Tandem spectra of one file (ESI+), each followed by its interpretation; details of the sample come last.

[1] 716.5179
95.0885 Th / 9
97.1026 Th / 6
109.1012 Th / 8 [C8H13+]
111.0756 Th / 7
112.0865 Th / 5
133.9582 Th / 6
165.1603 Th / 10
187.0737 Th / 5
219.0815 Th / 6 [C16H11O+]
237.2208 Th / 11 [C16H29O+]
265.2514 Th / 5 [C18H33O+]
280.2643 Th / 10 [C18H34NO+]
308.3025 Th / 5
311.2865 Th / 6
340.2951 Th / 6
550.4879 Th / 6
552.4891 Th / 5
572.4727 Th / 6
573.4801 Th / 6
575.5005 Th / 100 [C37H67O4+ (loss of C2H8NO4P)]
576.5046 Th / 41
577.5082 Th / 15
Result: Fragments are those of a phosphatidylethanolamine. Mass fits PE 34:2, C39H74NO8P, as [M+H]+. Retention time: 431 s.

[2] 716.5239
163.1486 Th / 6 [C12H19+]
164.0166 Th / 6
165.0084 Th / 7
177.1157 Th / 6
188.1049 Th / 5
210.1201 Th / 7
237.2268 Th / 5
238.2288 Th / 8
247.2436 Th / 5 [C18H31+]
265.2594 Th / 10
266.2500 Th / 5
280.2708 Th / 7
311.2587 Th / 7 [C19H35O3+]
311.2955 Th / 11 [C20H39O2+]
339.2900 Th / 12 [C21H39O3+]
348.2946 Th / 5
402.8964 Th / 5
575.5081 Th / 100
576.5147 Th / 35
577.5156 Th / 17
684.1372 Th / 6
713.5004 Th / 5
Result: Fragments are those of a phosphatidylethanolamine. Mass fits PE 34:2, C39H74NO8P, as [M+H]+. Retention time: 430 s.

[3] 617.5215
320.2530 Th / 100 [C18H35NNaO2+]
321.2513 Th / 16
539.9973 Th / 7
Result: The ion is C36H70N2NaO4+. Estimated probability 0.96. Retention time: 386 s.

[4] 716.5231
95.0829 Th / 4
121.1041 Th / 5
135.1178 Th / 16 [C10H15+]
149.1321 Th / 5 [C11H17+]
163.1569 Th / 5
194.9880 Th / 5
219.2139 Th / 5
237.2190 Th / 4 [C16H29O+]
238.2212 Th / 5
247.2442 Th / 7
265.2452 Th / 5
280.2632 Th / 9 [C18H34NO+]
325.2789 Th / 4
550.4904 Th / 8 [C31H69NO4P+ (loss of C8H6O4)]
572.4666 Th / 4 [C36H62NO4+ (loss of C3H13O4P)]
575.5033 Th / 100 [C37H67O4+ (loss of C2H8NO4P)]
576.5112 Th / 51 [C33H71NO4P+ (loss of C6H4O4)]
577.4830 Th / 5 [C36H65O5+ (loss of C3H10NO3P)]
577.5291 Th / 4
670.4249 Th / 4
713.4991 Th / 6
Result: phosphatidylethanolamine; PE 34:2; C39H74NO8P; [M+H]+. Retention time: 440 s.

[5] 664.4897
95.0995 Th / 12
97.1219 Th / 9
137.1430 Th / 9
159.0680 Th / 8
225.2209 Th / 20 [C15H29O+]
239.2483 Th / 14
240.2662 Th / 10 [C16H34N+]
285.2645 Th / 10
299.2574 Th / 23 [C18H35O3+]
311.1830 Th / 8 [C17H27O5+]
334.2814 Th / 9
341.1307 Th / 11
359.2702 Th / 8
455.9761 Th / 8
523.3271 Th / 9
523.4656 Th / 100
524.4471 Th / 23 [C28H63NO5P+ (loss of C7H8O3)]
524.4768 Th / 45
525.4661 Th / 23
567.2767 Th / 9
622.0220 Th / 38
623.0066 Th / 17
Result: phosphatidylethanolamine; PE 30:0; C35H70NO8P; [M+H]+. Retention time: 406 s.

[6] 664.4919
109.0958 Th / 19
115.0891 Th / 17
156.0088 Th / 18
221.1472 Th / 32
225.2337 Th / 23
255.2322 Th / 25 [C16H31O2+]
287.9593 Th / 18
313.2908 Th / 18 [C23H37+]
333.9336 Th / 21
336.2085 Th / 20
353.1846 Th / 34 [C19H30O4P+]
364.1714 Th / 18
365.1573 Th / 47
365.3044 Th / 20 [C23H41O3+]
366.1623 Th / 21
367.1382 Th / 23
523.4717 Th / 64 [C33H63O4+ (loss of C2H8NO4P)]
524.4728 Th / 18
578.7142 Th / 18
622.0096 Th / 67
622.0447 Th / 100
661.5167 Th / 16
Result: Lipid: PE 30:0 (C35H70NO8P, [M+H]+). Retention time: 386 s.

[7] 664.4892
95.0886 Th / 5
109.1002 Th / 5 [C8H13+]
115.0863 Th / 13
142.9445 Th / 4
211.2043 Th / 7 [C14H27O+]
225.2213 Th / 15 [C15H29O+]
510.2905 Th / 5
523.4730 Th / 100 [C33H63O4+ (loss of C2H8NO4P)]
524.4724 Th / 41
525.4648 Th / 7
540.0063 Th / 5
622.0214 Th / 25
623.0338 Th / 6
Result: PE 30:0, C35H70NO8P, [M+H]+; phosphatidylethanolamine by its class-specific fragments. Retention time: 417 s.

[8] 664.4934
95.0873 Th / 8
123.1165 Th / 6 [C9H15+]
211.2066 Th / 7 [C14H27O+]
225.2216 Th / 14 [C15H29O+]
239.2381 Th / 5 [C16H31O+]
268.2663 Th / 6
282.2794 Th / 5 [C18H36NO+]
285.2496 Th / 5
299.2612 Th / 6
311.2956 Th / 5 [C20H39O2+]
523.4718 Th / 100 [C33H63O4+ (loss of C2H8NO4P)]
524.4702 Th / 45
525.4838 Th / 8 [C33H65O4+ (loss of C2H6NO4P)]
622.0247 Th / 14
Result: Level 3: PE 30:0 | C35H70NO8P | [M+H]+. Retention time: 431 s.

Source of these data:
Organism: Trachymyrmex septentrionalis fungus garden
Instrument: maXis
Method: C18 UHPLC, maXis Q-TOF ESI
Material: fungus garden
Extract: DCM:MeOH 2:1
Data set: 20180213 NSF FGA metadata MassIVE
